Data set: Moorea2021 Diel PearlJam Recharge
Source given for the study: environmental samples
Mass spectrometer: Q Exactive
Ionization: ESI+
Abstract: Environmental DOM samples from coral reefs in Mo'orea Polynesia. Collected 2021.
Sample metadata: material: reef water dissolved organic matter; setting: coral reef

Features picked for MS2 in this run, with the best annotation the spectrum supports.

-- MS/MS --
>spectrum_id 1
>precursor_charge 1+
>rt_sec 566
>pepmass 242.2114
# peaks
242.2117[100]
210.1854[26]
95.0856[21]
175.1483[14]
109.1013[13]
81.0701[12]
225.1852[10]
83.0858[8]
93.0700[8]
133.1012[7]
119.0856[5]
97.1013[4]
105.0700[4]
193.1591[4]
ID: The ion is C14H28NO2+. (p = 1.00).
Peak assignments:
- m/z 242.2117 precursor
- m/z 225.1852 C14H25O2+ loss of NH3
- m/z 210.1854 C13H24NO+ loss of CH4O
- m/z 193.1591 C13H21O+ loss of CH7NO
- m/z 175.1483 C13H19+ loss of CH9NO2
- m/z 133.1012 C10H13+
- m/z 119.0856 C9H11+
- m/z 109.1013 C8H13+
- m/z 105.0700 C8H9+
- m/z 97.1013 C7H13+
- m/z 95.0856 C7H11+
- m/z 93.0700 C7H9+
- m/z 83.0858 C6H11+
- m/z 81.0701 C6H9+

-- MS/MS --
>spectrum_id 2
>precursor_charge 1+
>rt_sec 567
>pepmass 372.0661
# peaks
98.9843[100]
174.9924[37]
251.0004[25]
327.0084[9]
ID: Unknown.

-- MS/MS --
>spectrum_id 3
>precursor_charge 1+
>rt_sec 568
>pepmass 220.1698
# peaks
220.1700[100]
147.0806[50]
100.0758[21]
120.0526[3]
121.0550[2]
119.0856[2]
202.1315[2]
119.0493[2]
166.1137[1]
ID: C14H22NO+; most likely C14H21NO as [M+H]+. No structure assigned. Likely class: Benzene and substituted derivatives. (p = 0.99).
Peak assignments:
- m/z 220.1700 precursor
- m/z 147.0806 C10H11O+ loss of C4H11N
- m/z 119.0856 C9H11+
- m/z 100.0758 C5H10NO+

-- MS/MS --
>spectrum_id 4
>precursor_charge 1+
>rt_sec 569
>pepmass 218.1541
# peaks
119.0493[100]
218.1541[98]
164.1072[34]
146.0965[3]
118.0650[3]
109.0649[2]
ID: C14H20NO+; most likely C14H19NO as [M+H]+. No structure assigned. Likely class: Benzene and substituted derivatives. (p = 0.98).
Peak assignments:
- m/z 218.1541 precursor
- m/z 164.1072 C10H14NO+ loss of C4H6
- m/z 119.0493 C8H7O+ loss of C6H13N

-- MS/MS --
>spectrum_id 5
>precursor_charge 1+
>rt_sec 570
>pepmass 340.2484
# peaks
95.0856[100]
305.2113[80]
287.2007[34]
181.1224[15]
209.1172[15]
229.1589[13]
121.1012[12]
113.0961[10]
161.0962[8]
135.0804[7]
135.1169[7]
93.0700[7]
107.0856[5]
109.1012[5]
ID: The ion is C19H34NO4+. (p = 1.00).
Peak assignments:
- m/z 305.2113 C19H29O3+ loss of H2O + NH3
- m/z 287.2007 C19H27O2+ loss of 2 H2O + NH3
- m/z 229.1589 C16H21O+
- m/z 209.1172 C12H17O3+
- m/z 181.1224 C11H17O2+
- m/z 161.0962 C11H13O+
- m/z 135.1169 C10H15+
- m/z 135.0804 C9H11O+
- m/z 121.1012 C9H13+
- m/z 113.0961 C7H13O+
- m/z 109.1012 C8H13+
- m/z 107.0856 C8H11+
- m/z 95.0856 C7H11+
- m/z 93.0700 C7H9+

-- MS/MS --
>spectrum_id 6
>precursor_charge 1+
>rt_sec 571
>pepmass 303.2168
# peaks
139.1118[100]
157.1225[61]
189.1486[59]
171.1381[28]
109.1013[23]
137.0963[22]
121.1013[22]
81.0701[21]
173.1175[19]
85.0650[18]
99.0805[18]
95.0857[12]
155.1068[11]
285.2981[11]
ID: C16H31O5+; most likely C16H30O5 as [M+H]+. No structure assigned. (p = 0.90).
Peak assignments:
- m/z 189.1486 C10H21O3+
- m/z 173.1175 C9H17O3+
- m/z 171.1381 C10H19O2+
- m/z 157.1225 C9H17O2+
- m/z 155.1068 C9H15O2+
- m/z 139.1118 C9H15O+
- m/z 137.0963 C9H13O+
- m/z 121.1013 C9H13+
- m/z 109.1013 C8H13+
- m/z 99.0805 C6H11O+
- m/z 95.0857 C7H11+
- m/z 85.0650 C5H9O+
- m/z 81.0701 C6H9+

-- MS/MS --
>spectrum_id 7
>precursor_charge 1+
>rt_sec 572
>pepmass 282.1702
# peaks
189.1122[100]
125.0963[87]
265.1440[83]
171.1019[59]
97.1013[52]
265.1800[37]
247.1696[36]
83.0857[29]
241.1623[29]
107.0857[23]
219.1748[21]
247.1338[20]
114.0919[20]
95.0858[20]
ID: C15H24NO4+; most likely C15H20O4 as [M+NH4]+. No structure assigned. (p = 0.94).
Peak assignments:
- m/z 265.1440 C15H21O4+ loss of NH3
- m/z 247.1338 C15H19O3+ loss of H2O + NH3
- m/z 189.1122 C9H17O4+ loss of C6H7N
- m/z 171.1019 C9H15O3+
- m/z 125.0963 C8H13O+
- m/z 107.0857 C8H11+
- m/z 97.1013 C7H13+
- m/z 95.0858 C7H11+
- m/z 83.0857 C6H11+

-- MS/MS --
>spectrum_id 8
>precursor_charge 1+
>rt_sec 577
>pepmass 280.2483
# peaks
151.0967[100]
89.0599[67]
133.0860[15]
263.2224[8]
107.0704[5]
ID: C14H34NO4+; most likely C14H30O4 as [M+NH4]+. No structure assigned. Likely class: Organooxygen compounds. (p = 0.99).
Structure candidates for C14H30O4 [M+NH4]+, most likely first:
- 2-[2-(2-octoxyethoxy)ethoxy]ethanol, CCCCCCCCOCCOCCOCCO, p=43%
- other, p=57%
Peak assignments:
- m/z 263.2224 C14H31O4+ loss of NH3
- m/z 151.0967 C6H15O4+
- m/z 107.0704 C4H11O3+

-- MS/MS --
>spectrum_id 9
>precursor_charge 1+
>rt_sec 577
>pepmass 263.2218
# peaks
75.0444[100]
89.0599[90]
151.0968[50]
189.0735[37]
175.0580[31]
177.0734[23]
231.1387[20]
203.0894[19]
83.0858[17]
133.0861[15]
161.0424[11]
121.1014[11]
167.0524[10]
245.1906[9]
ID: C14H31O4+; most likely C14H30O4 as [M+H]+. No structure assigned. Likely class: Organooxygen compounds. (p = 0.95).
Structure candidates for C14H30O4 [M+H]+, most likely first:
- 2-[2-(2-octoxyethoxy)ethoxy]ethanol, CCCCCCCCOCCOCCOCCO, p=14%
- other, p=86%
Peak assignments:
- m/z 151.0968 C6H15O4+
- m/z 121.1014 C9H13+
- m/z 83.0858 C6H11+
- m/z 75.0444 C3H7O2+

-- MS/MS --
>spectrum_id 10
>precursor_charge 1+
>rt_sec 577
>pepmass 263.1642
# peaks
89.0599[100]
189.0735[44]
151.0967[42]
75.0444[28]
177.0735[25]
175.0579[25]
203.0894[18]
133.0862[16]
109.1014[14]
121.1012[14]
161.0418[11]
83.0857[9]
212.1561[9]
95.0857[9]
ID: C16H23O3+; most likely C16H22O3 as [M+H]+. No structure assigned. (p = 0.94).
Peak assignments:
- m/z 121.1012 C9H13+
- m/z 109.1014 C8H13+
- m/z 95.0857 C7H11+
- m/z 83.0857 C6H11+
- m/z 75.0444 C3H7O2+

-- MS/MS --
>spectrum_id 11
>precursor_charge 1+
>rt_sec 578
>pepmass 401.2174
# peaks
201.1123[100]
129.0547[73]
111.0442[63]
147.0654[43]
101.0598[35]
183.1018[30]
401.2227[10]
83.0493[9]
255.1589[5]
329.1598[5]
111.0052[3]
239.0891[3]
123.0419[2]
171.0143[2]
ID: The ion is C20H33O8+. Likely class: Carboxylic acids and derivatives. (p = 1.00).
Peak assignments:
- m/z 329.1598 C16H25O7+ loss of C4H8O
- m/z 255.1589 C14H23O4+
- m/z 201.1123 C10H17O4+
- m/z 183.1018 C10H15O3+
- m/z 147.0654 C6H11O4+
- m/z 129.0547 C6H9O3+
- m/z 111.0442 C6H7O2+
- m/z 101.0598 C5H9O2+
- m/z 83.0493 C5H7O+

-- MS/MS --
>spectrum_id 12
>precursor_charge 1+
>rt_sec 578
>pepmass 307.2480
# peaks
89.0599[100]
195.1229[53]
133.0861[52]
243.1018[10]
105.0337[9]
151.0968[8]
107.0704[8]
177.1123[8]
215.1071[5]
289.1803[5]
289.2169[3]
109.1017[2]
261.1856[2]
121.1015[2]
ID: C16H35O5+; most likely C16H34O5 as [M+H]+. No structure assigned. Likely class: Organooxygen compounds. (p = 0.99).
Structure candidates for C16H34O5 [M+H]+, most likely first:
- CCCCCCCCOCCOCCOCCOCCO, p=28%
- other, p=72%
Peak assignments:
- m/z 195.1229 C8H19O5+
- m/z 177.1123 C8H17O4+
- m/z 151.0968 C6H15O4+
- m/z 133.0861 C6H13O3+
- m/z 107.0704 C4H11O3+
- m/z 89.0599 C4H9O2+

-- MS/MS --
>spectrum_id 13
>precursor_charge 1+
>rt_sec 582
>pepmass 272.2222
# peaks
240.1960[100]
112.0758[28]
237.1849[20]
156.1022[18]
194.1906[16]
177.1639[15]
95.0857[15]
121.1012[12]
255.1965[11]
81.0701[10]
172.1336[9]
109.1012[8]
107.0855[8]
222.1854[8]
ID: The ion is C15H30NO3+. (p = 1.00).
Peak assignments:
- m/z 255.1965 C15H27O3+ loss of NH3
- m/z 240.1960 C14H26NO2+ loss of CH4O
- m/z 237.1849 C15H25O2+ loss of H2O + NH3
- m/z 222.1854 C14H24NO+ loss of CH6O2
- m/z 194.1906 C13H24N+ loss of C2H6O3
- m/z 177.1639 C13H21+ loss of C2H9NO3
- m/z 172.1336 C9H18NO2+
- m/z 156.1022 C8H14NO2+
- m/z 121.1012 C9H13+
- m/z 112.0758 C6H10NO+
- m/z 109.1012 C8H13+
- m/z 107.0855 C8H11+
- m/z 95.0857 C7H11+
- m/z 81.0701 C6H9+

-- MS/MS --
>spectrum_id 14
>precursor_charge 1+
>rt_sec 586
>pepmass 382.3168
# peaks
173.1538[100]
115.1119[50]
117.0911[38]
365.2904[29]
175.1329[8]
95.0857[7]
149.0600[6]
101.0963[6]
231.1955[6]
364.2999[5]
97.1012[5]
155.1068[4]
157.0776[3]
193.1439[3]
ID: C19H44NO6+; most likely C19H40O6 as [M+NH4]+. No structure assigned. Likely class: Organooxygen compounds. (p = 0.96).
Structure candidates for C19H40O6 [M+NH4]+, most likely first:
- 5,8,11,14-tetramethyl-4,7,10,13,16-pentaoxaicosan-2-ol, CCCCOCC(C)OCC(C)OCC(C)OCC(C)OCC(C)O, p=47%
- CCCCOC(C)COC(C)COC(C)COC(C)COC(C)CO, p=11%
- CC(C)COC(C)COC(C)COC(C)COC(C)COC(C)CO, p=9%
- other, p=33%
Peak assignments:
- m/z 365.2904 C19H41O6+ loss of NH3
- m/z 175.1329 C9H19O3+
- m/z 173.1538 C10H21O2+
- m/z 117.0911 C6H13O2+
- m/z 115.1119 C7H15O+
- m/z 101.0963 C6H13O+
- m/z 97.1012 C7H13+
- m/z 95.0857 C7H11+

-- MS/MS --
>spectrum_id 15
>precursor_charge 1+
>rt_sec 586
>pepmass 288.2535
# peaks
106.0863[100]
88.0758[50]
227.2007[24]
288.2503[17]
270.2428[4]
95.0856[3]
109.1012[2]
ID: [M+H]+ of C16H33NO3: Lauryl diethanolamide, CCCCCCCCCCCC(=O)N(CCO)CCO, or an isomer much like it. Likely class: Fatty Acyls. (p = 0.99).
Peak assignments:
- m/z 288.2503 precursor
- m/z 270.2428 C16H32NO2+ loss of H2O
- m/z 227.2007 C14H27O2+ loss of C2H7NO
- m/z 106.0863 C4H12NO2+
- m/z 88.0758 C4H10NO+

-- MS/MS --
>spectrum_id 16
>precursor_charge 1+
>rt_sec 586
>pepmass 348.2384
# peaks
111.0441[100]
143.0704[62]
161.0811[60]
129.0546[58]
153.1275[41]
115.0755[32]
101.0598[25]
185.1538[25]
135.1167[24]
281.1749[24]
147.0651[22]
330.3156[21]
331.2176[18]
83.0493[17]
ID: C17H34NO6+; most likely C17H30O6 as [M+NH4]+. No structure assigned. Likely class: Fatty Acyls. (p = 0.99).
Peak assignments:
- m/z 281.1749 C16H25O4+ loss of CH9NO2
- m/z 185.1538 C11H21O2+
- m/z 161.0811 C7H13O4+
- m/z 153.1275 C10H17O+
- m/z 147.0651 C6H11O4+
- m/z 143.0704 C7H11O3+
- m/z 135.1167 C10H15+
- m/z 129.0546 C6H9O3+
- m/z 115.0755 C6H11O2+
- m/z 111.0441 C6H7O2+
- m/z 101.0598 C5H9O2+
- m/z 83.0493 C5H7O+

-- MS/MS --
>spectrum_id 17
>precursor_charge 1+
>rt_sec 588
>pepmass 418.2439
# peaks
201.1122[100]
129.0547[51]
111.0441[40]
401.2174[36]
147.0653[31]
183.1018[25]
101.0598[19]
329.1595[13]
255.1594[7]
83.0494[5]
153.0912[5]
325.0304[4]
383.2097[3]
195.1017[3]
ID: The ion is C20H36NO8+. (p = 1.00).
Peak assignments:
- m/z 401.2174 C20H33O8+ loss of NH3
- m/z 329.1595 C16H25O7+ loss of C4H11NO
- m/z 255.1594 C14H23O4+
- m/z 201.1122 C10H17O4+
- m/z 183.1018 C10H15O3+
- m/z 153.0912 C9H13O2+
- m/z 147.0653 C6H11O4+
- m/z 129.0547 C6H9O3+
- m/z 111.0441 C6H7O2+
- m/z 101.0598 C5H9O2+
- m/z 83.0494 C5H7O+

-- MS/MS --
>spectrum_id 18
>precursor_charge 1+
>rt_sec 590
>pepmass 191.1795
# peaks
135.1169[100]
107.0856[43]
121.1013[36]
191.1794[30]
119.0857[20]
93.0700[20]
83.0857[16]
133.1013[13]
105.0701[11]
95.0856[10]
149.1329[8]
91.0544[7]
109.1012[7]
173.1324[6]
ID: The ion is C14H23+. (p = 1.00).
Peak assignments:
- m/z 191.1794 precursor
- m/z 149.1329 C11H17+ loss of C3H6
- m/z 135.1169 C10H15+ loss of C4H8
- m/z 133.1013 C10H13+ loss of C4H10
- m/z 121.1013 C9H13+ loss of C5H10
- m/z 119.0857 C9H11+ loss of C5H12
- m/z 109.1012 C8H13+ loss of C6H10
- m/z 107.0856 C8H11+ loss of C6H12
- m/z 105.0701 C8H9+ loss of C6H14
- m/z 95.0856 C7H11+ loss of C7H12
- m/z 93.0700 C7H9+ loss of C7H14
- m/z 91.0544 C7H7+
- m/z 83.0857 C6H11+

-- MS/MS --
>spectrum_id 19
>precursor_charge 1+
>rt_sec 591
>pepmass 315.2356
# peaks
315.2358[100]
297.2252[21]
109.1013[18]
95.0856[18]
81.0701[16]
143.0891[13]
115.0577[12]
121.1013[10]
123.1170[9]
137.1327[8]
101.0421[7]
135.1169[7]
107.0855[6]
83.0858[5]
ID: Level 4: C18H35O2S+.
Peak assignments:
- m/z 315.2358 precursor
- m/z 297.2252 C18H33OS+ loss of H2O
- m/z 143.0891 C8H15S+
- m/z 137.1327 C10H17+
- m/z 135.1169 C10H15+
- m/z 123.1170 C9H15+
- m/z 121.1013 C9H13+
- m/z 115.0577 C6H11S+
- m/z 109.1013 C8H13+
- m/z 107.0855 C8H11+
- m/z 101.0421 C5H9S+
- m/z 95.0856 C7H11+
- m/z 83.0858 C6H11+
- m/z 81.0701 C6H9+

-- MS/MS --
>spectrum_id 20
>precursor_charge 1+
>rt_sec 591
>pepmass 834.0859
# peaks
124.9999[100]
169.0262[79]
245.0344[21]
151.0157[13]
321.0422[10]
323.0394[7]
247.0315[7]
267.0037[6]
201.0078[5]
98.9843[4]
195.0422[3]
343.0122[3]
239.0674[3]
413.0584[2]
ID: Not annotated.

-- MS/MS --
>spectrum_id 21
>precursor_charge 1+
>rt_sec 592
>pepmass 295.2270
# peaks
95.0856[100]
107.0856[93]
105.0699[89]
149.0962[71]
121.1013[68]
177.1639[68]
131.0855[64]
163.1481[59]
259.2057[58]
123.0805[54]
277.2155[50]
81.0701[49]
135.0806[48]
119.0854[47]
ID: The ion is C18H31O3+. (p = 0.99).
Peak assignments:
- m/z 259.2057 C18H27O+ loss of 2 H2O
- m/z 177.1639 C13H21+
- m/z 163.1481 C12H19+
- m/z 149.0962 C10H13O+
- m/z 135.0806 C9H11O+
- m/z 131.0855 C10H11+
- m/z 123.0805 C8H11O+
- m/z 121.1013 C9H13+
- m/z 119.0854 C9H11+
- m/z 107.0856 C8H11+
- m/z 105.0699 C8H9+
- m/z 95.0856 C7H11+
- m/z 81.0701 C6H9+

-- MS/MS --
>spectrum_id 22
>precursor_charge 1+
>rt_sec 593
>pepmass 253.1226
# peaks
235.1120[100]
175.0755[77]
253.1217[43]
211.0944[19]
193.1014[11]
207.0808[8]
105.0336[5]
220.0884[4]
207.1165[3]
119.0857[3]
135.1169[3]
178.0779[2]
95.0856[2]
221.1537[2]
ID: C17H17O2+; most likely C17H16O2 as [M+H]+. No structure assigned. (p = 0.97).
Peak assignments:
- m/z 253.1217 precursor
- m/z 235.1120 C17H15O+ loss of H2O
- m/z 207.0808 C15H11O+ loss of C2H6O
- m/z 193.1014 C15H13+ loss of C2H4O2
- m/z 175.0755 C11H11O2+ loss of C6H6
- m/z 105.0336 C7H5O+

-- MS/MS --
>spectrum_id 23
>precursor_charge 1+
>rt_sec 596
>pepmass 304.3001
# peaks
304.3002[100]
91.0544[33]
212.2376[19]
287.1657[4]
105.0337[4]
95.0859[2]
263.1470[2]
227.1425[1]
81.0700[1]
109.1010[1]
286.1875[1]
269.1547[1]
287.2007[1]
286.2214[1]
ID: [M]+ of C21H38N: Benzododecinium, CCCCCCCCCCCC[N+](C)(C)Cc1ccccc1, or an isomer much like it. Likely class: Benzene and substituted derivatives. (p = 0.92).
Structure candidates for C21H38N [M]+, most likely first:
- Benzododecinium, CCCCCCCCCCCC[N+](C)(C)Cc1ccccc1, p=92%
- other, p=8%
Peak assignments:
- m/z 304.3002 precursor
- m/z 212.2376 C14H30N+ loss of C7H8
- m/z 109.1010 C8H13+
- m/z 95.0859 C7H11+
- m/z 91.0544 C7H7+
- m/z 81.0700 C6H9+

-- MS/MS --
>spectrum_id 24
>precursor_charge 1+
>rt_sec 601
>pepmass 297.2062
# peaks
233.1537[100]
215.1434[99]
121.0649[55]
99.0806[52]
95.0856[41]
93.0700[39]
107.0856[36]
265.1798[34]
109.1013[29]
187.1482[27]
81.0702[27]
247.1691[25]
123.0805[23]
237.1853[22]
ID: Ion formula probably C17H29O4+. (p = 0.84).
Peak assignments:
- m/z 265.1798 C16H25O3+ loss of CH4O
- m/z 247.1691 C16H23O2+ loss of CH6O2
- m/z 237.1853 C15H25O2+ loss of C2H4O2
- m/z 233.1537 C15H21O2+ loss of C2H8O2
- m/z 215.1434 C15H19O+ loss of C2H10O3
- m/z 187.1482 C14H19+
- m/z 123.0805 C8H11O+
- m/z 121.0649 C8H9O+
- m/z 109.1013 C8H13+
- m/z 107.0856 C8H11+
- m/z 99.0806 C6H11O+
- m/z 95.0856 C7H11+
- m/z 93.0700 C7H9+
- m/z 81.0702 C6H9+

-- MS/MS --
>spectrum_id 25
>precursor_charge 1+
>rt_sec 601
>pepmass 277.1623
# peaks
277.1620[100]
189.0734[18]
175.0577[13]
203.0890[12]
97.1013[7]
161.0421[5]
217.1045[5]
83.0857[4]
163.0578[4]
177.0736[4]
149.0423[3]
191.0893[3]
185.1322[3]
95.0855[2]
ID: The ion is C17H25OS+. (p = 0.91).
Peak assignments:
- m/z 277.1620 precursor
- m/z 217.1045 C14H17S+ loss of C3H8O
- m/z 203.0890 C13H15S+ loss of C4H10O
- m/z 191.0893 C12H15S+ loss of C5H10O
- m/z 189.0734 C12H13S+ loss of C5H12O
- m/z 185.1322 C14H17+ loss of C3H8OS
- m/z 177.0736 C11H13S+
- m/z 175.0577 C11H11S+
- m/z 163.0578 C10H11S+
- m/z 161.0421 C10H9S+
- m/z 149.0423 C9H9S+
- m/z 97.1013 C7H13+
- m/z 95.0855 C7H11+
- m/z 83.0857 C6H11+

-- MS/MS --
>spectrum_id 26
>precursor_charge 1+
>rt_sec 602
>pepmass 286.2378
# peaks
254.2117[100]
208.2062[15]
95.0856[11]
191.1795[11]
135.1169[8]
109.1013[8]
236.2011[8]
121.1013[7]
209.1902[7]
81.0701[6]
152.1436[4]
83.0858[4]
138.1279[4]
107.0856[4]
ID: The ion is C16H32NO3+. (p = 1.00).
Peak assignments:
- m/z 254.2117 C15H28NO2+ loss of CH4O
- m/z 236.2011 C15H26NO+ loss of CH6O2
- m/z 209.1902 C14H25O+ loss of C2H7NO2
- m/z 208.2062 C14H26N+ loss of C2H6O3
- m/z 191.1795 C14H23+ loss of C2H9NO3
- m/z 152.1436 C10H18N+
- m/z 135.1169 C10H15+
- m/z 121.1013 C9H13+
- m/z 109.1013 C8H13+
- m/z 95.0856 C7H11+
- m/z 83.0858 C6H11+
- m/z 81.0701 C6H9+

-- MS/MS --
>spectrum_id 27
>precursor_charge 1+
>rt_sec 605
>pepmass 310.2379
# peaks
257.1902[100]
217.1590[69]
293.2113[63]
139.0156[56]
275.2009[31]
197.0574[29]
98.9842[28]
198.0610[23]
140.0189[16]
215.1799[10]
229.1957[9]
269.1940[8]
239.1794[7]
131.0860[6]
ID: C18H32NO3+; most likely C18H28O3 as [M+NH4]+. No structure assigned. (p = 0.98).
Peak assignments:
- m/z 293.2113 C18H29O3+ loss of NH3
- m/z 275.2009 C18H27O2+ loss of H2O + NH3
- m/z 257.1902 C18H25O+ loss of 2 H2O + NH3
- m/z 239.1794 C18H23+ loss of H9NO3
- m/z 229.1957 C17H25+ loss of CH7NO3
- m/z 217.1590 C15H21O+ loss of C3H11NO2
- m/z 215.1799 C16H23+ loss of C2H9NO3
- m/z 131.0860 C10H11+

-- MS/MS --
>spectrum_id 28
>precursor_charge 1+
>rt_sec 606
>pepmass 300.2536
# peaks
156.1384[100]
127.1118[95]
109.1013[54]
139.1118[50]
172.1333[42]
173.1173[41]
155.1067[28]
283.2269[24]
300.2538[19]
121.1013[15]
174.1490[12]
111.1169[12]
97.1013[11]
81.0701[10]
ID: The ion is C17H34NO3+. (p = 0.99).
Peak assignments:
- m/z 300.2538 precursor
- m/z 283.2269 C17H31O3+ loss of NH3
- m/z 174.1490 C9H20NO2+
- m/z 173.1173 C9H17O3+
- m/z 172.1333 C9H18NO2+
- m/z 156.1384 C9H18NO+
- m/z 155.1067 C9H15O2+
- m/z 139.1118 C9H15O+
- m/z 127.1118 C8H15O+
- m/z 121.1013 C9H13+
- m/z 111.1169 C8H15+
- m/z 109.1013 C8H13+
- m/z 97.1013 C7H13+
- m/z 81.0701 C6H9+

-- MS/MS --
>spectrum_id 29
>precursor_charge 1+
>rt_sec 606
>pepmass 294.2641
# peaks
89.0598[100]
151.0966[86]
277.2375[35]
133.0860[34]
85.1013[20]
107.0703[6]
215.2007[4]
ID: C15H36NO4+; most likely C15H32O4 as [M+NH4]+. No structure assigned. Likely class: Organooxygen compounds. (p = 0.99).
Structure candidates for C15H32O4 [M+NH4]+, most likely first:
- 2-[2-(2-nonoxyethoxy)ethoxy]ethanol, CCCCCCCCCOCCOCCOCCO, p=45%
- 2-[2-[2-(7-methyloctoxy)ethoxy]ethoxy]ethanol, CC(C)CCCCCCOCCOCCOCCO, p=4%
- other, p=51%
Peak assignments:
- m/z 277.2375 C15H33O4+ loss of NH3
- m/z 151.0966 C6H15O4+
- m/z 107.0703 C4H11O3+
- m/z 85.1013 C6H13+

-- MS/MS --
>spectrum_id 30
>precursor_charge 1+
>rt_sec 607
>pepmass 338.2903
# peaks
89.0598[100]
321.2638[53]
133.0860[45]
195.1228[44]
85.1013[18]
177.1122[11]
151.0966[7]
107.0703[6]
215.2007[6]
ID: C17H40NO5+; most likely C17H36O5 as [M+NH4]+. No structure assigned. Likely class: Organooxygen compounds. (p = 1.00).
Structure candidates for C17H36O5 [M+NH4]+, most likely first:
- 2-[2-[2-(2-nonoxyethoxy)ethoxy]ethoxy]ethanol, CCCCCCCCCOCCOCCOCCOCCO, p=34%
- 2-[2-[2-[2-(7-methyloctoxy)ethoxy]ethoxy]ethoxy]ethanol, CC(C)CCCCCCOCCOCCOCCOCCO, p=6%
- other, p=60%
Peak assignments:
- m/z 321.2638 C17H37O5+ loss of NH3
- m/z 195.1228 C8H19O5+
- m/z 151.0966 C6H15O4+
- m/z 107.0703 C4H11O3+
- m/z 85.1013 C6H13+
